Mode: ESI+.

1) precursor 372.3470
52.0045 <0.045>
91.0575 <0.088>
156.1853 <0.062>
283.2632 <1.000> [C18H35O2+ loss of C4H11NO]
284.2656 <0.110>
372.3479 <0.236> [C22H46NO3+ (precursor)]
Annotation?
The ion is C22H46NO3+. Retention time: 6.7 min.

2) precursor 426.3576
60.0813 <0.134> [C3H10N+]
85.0285 <1.000> [C4H5O2+]
426.3575 <0.298> [C25H48NO4+ (precursor)]
Annotation?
CAR 18:1, C25H47NO4, [M+H]+; acylcarnitine by its class-specific fragments. Retention time: 6.8 min.

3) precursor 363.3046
52.9019 <0.018>
57.0702 <0.023> [C4H9+]
69.0700 <0.036> [C5H9+]
72.9985 <0.022>
83.0860 <0.027> [C6H11+]
155.0849 <0.026> [C12H11+]
157.1016 <0.220> [C12H13+]
173.1545 <0.023>
183.1176 <0.034> [C14H15+]
188.1033 <0.023>
195.1169 <0.157> [C15H15+]
197.1324 <0.039> [C15H17+]
209.1324 <0.147> [C16H17+]
211.1484 <0.031> [C16H19+]
223.1485 <0.147> [C17H19+]
247.0596 <0.021>
250.1711 <0.040> [C19H22+•]
251.1798 <0.050> [C19H23+]
253.1830 <0.022>
363.3047 <1.000> [C27H39+ (precursor)]
What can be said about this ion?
The ion is C27H39+. Retention time: 6.8 min.

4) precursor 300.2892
53.9195 <0.047>
57.9353 <0.046>
62.0604 <1.000> [C2H8NO+]
75.0564 <0.050>
95.0856 <0.061> [C7H11+]
215.9020 <0.068>
235.8943 <0.071>
253.8809 <0.102>
283.2630 <0.112> [C18H35O2+ loss of NH3]
Identity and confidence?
Lipid: NAE 16:0 (C18H37NO2, [M+H]+). Branching and the place of the chain on the backbone are not determined. Retention time: 7.2 min.

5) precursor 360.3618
58.0657 <0.162> [C3H8N+]
91.0543 <0.594> [C7H7+]
109.0889 <0.066>
262.7204 <0.077>
264.2595 <0.069>
268.2984 <0.240>
360.3629 <1.000> [C25H46N+ (precursor)]
What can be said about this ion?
[M]+ of C25H46N: Cetalkonium, CCCCCCCCCCCCCCCC[N+](C)(C)Cc1ccccc1, or an isomer much like it. Likely class: Benzene and substituted derivatives. Retention time: 7.5 min.
Candidates for C25H46N [M]+, with the chance of each: 0.96 Cetalkonium, CCCCCCCCCCCCCCCC[N+](C)(C)Cc1ccccc1; 0.04 none of these

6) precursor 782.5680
86.0964 <0.333> [C5H12N+]
146.9818 <0.319> [C2H5NaO4P+]
184.0734 <1.000>
453.0240 <0.074>
Identity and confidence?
The ion is C42H82NNaO8P+. Likely class: Glycerophospholipids. Retention time: 8.4 min.

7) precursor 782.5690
86.0965 <0.179> [C5H12N+]
146.9816 <0.130> [C2H5NaO4P+]
184.0733 <1.000>
Best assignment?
The ion is C42H82NNaO8P+. Retention time: 8.9 min.

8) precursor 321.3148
55.0547 <0.275> [C4H7+]
57.0703 <0.127> [C4H9+]
67.0544 <0.126> [C5H7+]
69.0702 <0.486> [C5H9+]
71.0856 <0.118> [C5H11+]
81.0699 <0.363> [C6H9+]
83.0859 <0.471> [C6H11+]
85.1012 <0.062> [C6H13+]
93.0698 <0.065> [C7H9+]
95.0854 <0.332> [C7H11+]
97.1011 <0.538> [C7H13+]
109.1011 <0.239> [C8H13+]
111.1169 <0.270> [C8H15+]
121.1014 <0.109> [C9H13+]
123.1166 <0.125> [C9H15+]
135.1167 <0.134> [C10H15+]
156.9888 <0.062>
184.8891 <0.081>
274.8568 <0.080>
303.3050 <0.297> [C22H39+ loss of H2O]
321.3151 <1.000> [C22H41O+ (precursor)]
Which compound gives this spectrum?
The ion is C22H41O+. Likely class: Fatty Acyls. Retention time: 9.0 min.

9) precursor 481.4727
117.0055 <0.058>
225.2330 <0.139> [C14H29N2+]
226.2160 <1.000> [C14H28NO+]
243.2432 <0.148> [C14H31N2O+]
281.2955 <0.312> [C18H37N2+]
282.2784 <0.880> [C18H36NO+]
299.3044 <0.115>
What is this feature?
Likely formula C30H60N2O2 ([M+H]+, ion C30H61N2O2+). Retention time: 9.7 min.
Candidates for C30H60N2O2 [M+H]+, with the chance of each: 0.18 CCCCCCCCCCCCCCCC(=O)NCCNC(=O)CCCCCCCCCCC (in silico); 0.82 none of these

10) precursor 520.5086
252.2689 <0.091> [C17H34N+]
264.2683 <1.000> [C18H34N+]
265.2719 <0.125>
282.2791 <0.102> [C18H36NO+]
What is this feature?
Lipid: Cer 18:1;O2/16:0 (C34H67NO3, [M+H-H2O]+). Double-bond positions are not determined. Retention time: 10.3 min.

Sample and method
Organism or sample type: Mus musculus
MS platform: Q Exactive
Study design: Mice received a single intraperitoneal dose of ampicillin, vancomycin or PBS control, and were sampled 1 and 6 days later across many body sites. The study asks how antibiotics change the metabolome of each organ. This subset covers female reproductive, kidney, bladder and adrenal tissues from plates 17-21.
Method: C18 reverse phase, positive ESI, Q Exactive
Material: bladder
Extract: methanol-water (1:1)
Sex: female
Project: ABX 3D Mouse Plates 17-21
